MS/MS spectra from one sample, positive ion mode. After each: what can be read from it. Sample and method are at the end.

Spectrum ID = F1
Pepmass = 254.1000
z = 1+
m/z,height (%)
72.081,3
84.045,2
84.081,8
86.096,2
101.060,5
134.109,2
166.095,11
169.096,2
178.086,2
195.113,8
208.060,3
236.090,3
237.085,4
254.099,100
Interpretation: Composition C10H17NNaO5+; not identified further. Class: Carboxylic acids and derivatives. Another ion of the same compound would help confirm this. Elutes at 27 s.
Peaks:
- 254.099 precursor
- 236.090 C10H15NNaO4+ (H2O lost)
- 178.086 C10H12NO2+ (H5NaO3 lost)
- 134.109 C10H14+•
- 101.060 C5H9O2+
- 86.096 C5H12N+
- 84.081 C5H10N+
- 84.045 C4H6NO+
- 72.081 C4H10N+

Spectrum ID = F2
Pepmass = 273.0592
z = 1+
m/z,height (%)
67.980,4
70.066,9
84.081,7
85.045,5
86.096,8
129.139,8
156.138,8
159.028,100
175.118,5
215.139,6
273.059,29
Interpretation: Composition C10H10N4NaO4+; not identified further. Another ion of the same compound would help confirm this. Elutes at 33 s.
Peaks:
- 273.059 precursor
- 159.028 C5H4N4NaO+
- 70.066 C4H8N+

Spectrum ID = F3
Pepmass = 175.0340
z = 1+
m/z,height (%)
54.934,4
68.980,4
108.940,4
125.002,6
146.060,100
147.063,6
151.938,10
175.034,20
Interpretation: No annotation. Elutes at 72 s.

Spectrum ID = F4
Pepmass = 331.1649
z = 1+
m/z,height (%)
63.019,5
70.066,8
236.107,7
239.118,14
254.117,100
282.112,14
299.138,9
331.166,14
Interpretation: Ion formula probably C18H23N2O4+. Elutes at 144 s.
Peaks:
- 331.166 precursor
- 299.138 C17H19N2O3+ (CH4O lost)
- 282.112 C17H16NO3+ (CH7NO lost)
- 254.117 C16H16NO2+ (C2H7NO2 lost)
- 239.118 C15H15N2O+ (C3H8O3 lost)
- 236.107 C16H14NO+ (C2H9NO3 lost)
- 70.066 C4H8N+

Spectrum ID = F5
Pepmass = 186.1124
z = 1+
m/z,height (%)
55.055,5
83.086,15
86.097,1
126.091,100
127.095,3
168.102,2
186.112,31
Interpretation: Composition C9H16NO3+; not identified further. Elutes at 160 s.
Peaks:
- 186.112 precursor
- 126.091 C7H12NO+ (C2H4O2 lost)
- 83.086 C6H11+
- 55.055 C4H7+

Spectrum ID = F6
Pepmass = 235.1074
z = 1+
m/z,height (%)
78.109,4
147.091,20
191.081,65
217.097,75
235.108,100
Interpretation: C12H15N2O3+; most likely C12H14N2O3 as [M+H]+. No structure assigned. Elutes at 174 s.
Peaks:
- 235.108 precursor
- 217.097 C12H13N2O2+ (H2O lost)
- 191.081 C10H11N2O2+ (C2H4O lost)
- 147.091 C9H11N2+ (C3H4O3 lost)
Chance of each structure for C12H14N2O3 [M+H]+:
- 4-(2-hydroxyethyl)-6,7-dimethyl-1H-quinoxaline-2,3-dione, Cc1cc2[nH]c(=O)c(=O)n(CCO)c2cc1C, p=0.12
- none of these, p=0.88

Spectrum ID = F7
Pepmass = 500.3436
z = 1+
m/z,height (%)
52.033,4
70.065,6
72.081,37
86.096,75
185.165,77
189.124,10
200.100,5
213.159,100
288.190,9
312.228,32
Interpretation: C24H46N5O6+; most likely C24H45N5O6 as [M+H]+. No structure assigned. Elutes at 174 s.
Peaks:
- 312.228 C16H30N3O3+
- 213.159 C11H21N2O2+
- 189.124 C8H17N2O3+
- 185.165 C10H21N2O+
- 86.096 C5H12N+
- 72.081 C4H10N+
- 70.065 C4H8N+
Chance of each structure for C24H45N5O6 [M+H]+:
- CC(C)CC(N)C(=O)NC(C(=O)NC(C(=O)NC(CC(C)C)C(=O)NCC(=O)O)C(C)C)C(C)C (in silico), p=0.06
- CCC(C)C(NC(=O)C(N)C(C)C)C(=O)NC(C(=O)NC(C(=O)NCC(=O)O)C(C)CC)C(C)C, p=0.04
- none of these, p=0.90

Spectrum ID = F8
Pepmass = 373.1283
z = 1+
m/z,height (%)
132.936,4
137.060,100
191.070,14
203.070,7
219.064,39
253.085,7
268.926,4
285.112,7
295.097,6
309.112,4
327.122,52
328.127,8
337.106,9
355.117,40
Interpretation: Composition C20H21O7+; not identified further. Elutes at 210 s.
Peaks:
- 355.117 C20H19O6+ (H2O lost)
- 337.106 C20H17O5+ (2 H2O lost)
- 327.122 C19H19O5+ (CH2O2 lost)
- 309.112 C19H17O4+ (CH2O2 + H2O lost)
- 295.097 C18H15O4+ (C2H6O3 lost)
- 285.112 C17H17O4+ (C3H4O3 lost)
- 253.085 C16H13O3+
- 219.064 C12H11O4+
- 203.070 C12H11O3+
- 191.070 C11H11O3+
- 137.060 C8H9O2+

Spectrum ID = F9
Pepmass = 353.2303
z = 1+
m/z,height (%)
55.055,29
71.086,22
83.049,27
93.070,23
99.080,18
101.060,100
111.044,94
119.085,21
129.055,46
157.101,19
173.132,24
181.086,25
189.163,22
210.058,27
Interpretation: Composition C20H33O5+; not identified further. Elutes at 234 s.
Peaks:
- 189.163 C14H21+
- 181.086 C10H13O3+
- 173.132 C13H17+
- 157.101 C12H13+
- 129.055 C6H9O3+
- 119.085 C9H11+
- 111.044 C6H7O2+
- 101.060 C5H9O2+
- 99.080 C6H11O+
- 93.070 C7H9+
- 83.049 C5H7O+
- 71.086 C5H11+
- 55.055 C4H7+

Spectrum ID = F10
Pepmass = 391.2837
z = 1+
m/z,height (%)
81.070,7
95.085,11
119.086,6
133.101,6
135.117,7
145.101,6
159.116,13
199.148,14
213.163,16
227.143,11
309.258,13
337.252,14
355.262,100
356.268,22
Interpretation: Putatively cholic acid (C24H40O5, [M+H-H2O]+): CC(CCC(=O)O)C1CCC2C3C(O)CC4CC(O)CCC4(C)C3CC(O)C12C. (Steroids and steroid derivatives). Elutes at 298 s.
Peaks:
- 355.262 C24H35O2+ (2 H2O lost)
- 337.252 C24H33O+ (3 H2O lost)
- 309.258 C23H33+ (CH6O4 lost)
- 213.163 C16H21+
- 199.148 C15H19+
- 159.116 C12H15+
- 145.101 C11H13+
- 135.117 C10H15+
- 133.101 C10H13+
- 119.086 C9H11+
- 95.085 C7H11+
- 81.070 C6H9+

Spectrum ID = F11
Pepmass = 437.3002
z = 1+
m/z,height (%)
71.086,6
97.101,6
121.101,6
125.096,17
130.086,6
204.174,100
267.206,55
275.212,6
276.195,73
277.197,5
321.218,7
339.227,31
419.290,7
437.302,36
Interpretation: Composition C24H41N2O5+; not identified further. Elutes at 299 s.
Peaks:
- 437.302 precursor
- 419.290 C24H39N2O4+ (H2O lost)
- 339.227 C18H31N2O4+ (C6H10O lost)
- 321.218 C18H29N2O3+
- 276.195 C17H26NO2+
- 275.212 C17H27N2O+
- 267.206 C15H27N2O2+
- 204.174 C14H22N+
- 130.086 C6H12NO2+
- 125.096 C8H13O+
- 121.101 C9H13+
- 97.101 C7H13+
- 71.086 C5H11+

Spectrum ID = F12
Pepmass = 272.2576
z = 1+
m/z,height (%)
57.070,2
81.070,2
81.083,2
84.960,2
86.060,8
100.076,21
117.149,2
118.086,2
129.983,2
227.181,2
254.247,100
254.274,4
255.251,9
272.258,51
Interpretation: C16H34NO2+; most likely C16H33NO2 as [M+H]+. No structure assigned. Elutes at 313 s.
Peaks:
- 272.258 precursor
- 254.247 C16H32NO+ (H2O lost)
- 100.076 C5H10NO+
- 86.060 C4H8NO+
Chance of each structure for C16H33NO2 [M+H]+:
- CCCCCCCCCCCCN1CCOC(O)C1 (in silico), p=0.11
- none of these, p=0.89

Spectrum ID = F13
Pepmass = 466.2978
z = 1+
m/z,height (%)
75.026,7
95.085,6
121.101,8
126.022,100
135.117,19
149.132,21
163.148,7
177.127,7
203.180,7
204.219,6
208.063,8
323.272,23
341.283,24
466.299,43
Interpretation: Composition C26H44NO4S+; not identified further. Elutes at 314 s.
Peaks:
- 466.299 precursor
- 341.283 C24H37O+
- 323.272 C24H35+
- 208.063 C7H14NO4S+
- 203.180 C15H23+
- 177.127 C12H17O+
- 163.148 C12H19+
- 149.132 C11H17+
- 135.117 C10H15+
- 126.022 C2H8NO3S+
- 121.101 C9H13+
- 95.085 C7H11+
- 75.026 C3H7S+

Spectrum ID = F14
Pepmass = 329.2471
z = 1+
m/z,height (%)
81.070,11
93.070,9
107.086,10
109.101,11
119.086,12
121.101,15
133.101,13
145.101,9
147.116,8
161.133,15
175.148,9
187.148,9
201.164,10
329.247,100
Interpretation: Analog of 2-Androstenone (CC12CCC3C(CCC4CC=CCC43C)C1CCC2=O); mass difference +56.0262, +C3H4O. That gives C22H32O2 ([M+H]+). The scaffold is a hypothesis. Elutes at 463 s.
Peaks:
- 329.247 precursor
- 201.164 C15H21+
- 187.148 C14H19+
- 175.148 C13H19+
- 161.133 C12H17+
- 147.116 C11H15+
- 145.101 C11H13+
- 133.101 C10H13+
- 121.101 C9H13+
- 119.086 C9H11+
- 109.101 C8H13+
- 107.086 C8H11+
- 93.070 C7H9+
- 81.070 C6H9+

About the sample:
Organism or sample type: Rattus
Instrument: Q Exactive
Preparation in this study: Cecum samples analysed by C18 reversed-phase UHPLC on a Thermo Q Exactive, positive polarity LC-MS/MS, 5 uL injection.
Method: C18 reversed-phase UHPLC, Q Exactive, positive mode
Material: cecum
Dataset: SEED - Rat Cecum
Keywords: SEED, CMI, rat, cecum
